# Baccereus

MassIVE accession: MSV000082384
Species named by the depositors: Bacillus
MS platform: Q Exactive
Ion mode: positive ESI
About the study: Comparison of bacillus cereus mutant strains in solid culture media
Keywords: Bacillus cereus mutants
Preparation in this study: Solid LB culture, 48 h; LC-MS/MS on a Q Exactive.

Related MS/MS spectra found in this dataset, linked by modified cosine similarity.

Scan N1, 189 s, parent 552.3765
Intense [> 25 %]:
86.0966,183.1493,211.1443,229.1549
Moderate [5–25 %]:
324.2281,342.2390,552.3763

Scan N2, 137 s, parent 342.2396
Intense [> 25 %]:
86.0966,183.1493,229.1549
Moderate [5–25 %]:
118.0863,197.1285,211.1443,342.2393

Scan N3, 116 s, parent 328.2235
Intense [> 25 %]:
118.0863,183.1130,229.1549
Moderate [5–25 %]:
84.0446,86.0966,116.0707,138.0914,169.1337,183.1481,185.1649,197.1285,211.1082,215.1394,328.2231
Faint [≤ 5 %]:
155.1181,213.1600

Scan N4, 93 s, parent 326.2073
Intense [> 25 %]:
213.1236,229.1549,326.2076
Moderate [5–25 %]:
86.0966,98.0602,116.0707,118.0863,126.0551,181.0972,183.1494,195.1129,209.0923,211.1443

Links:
N1 vs N2: delta m/z 210.1369, +C11H18N2O2
N2 vs N4: delta m/z 16.0323, +CH4
N2 vs N3: delta m/z 14.0161, +CH2

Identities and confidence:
N2: [M+H]+ of C17H31N3O4. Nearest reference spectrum diprotin A, CCC(C)C(N)C(=O)N1CCCC1C(=O)NC(C(=O)O)C(C)CC; the fit is partial, so an isomer is as likely. Compound class: Organic acids and derivatives / Carboxylic acids and derivatives.
N1: Likely formula C28H49N5O6 ([M+H]+, ion C28H50N5O6+). Class: Carboxylic acids and derivatives.
N4: Fragment formulas: 229.1549 C11H21N2O3+, 213.1236 C10H17N2O3+. Likely formula C16H27N3O4 ([M+H]+, ion C16H28N3O4+). Class: Polypeptides.
N3: Propagated from N2 (-CH2): C16H29N3O4 as [M+H]+. Suggests one CH2 fewer (demethylated form or lower homolog).
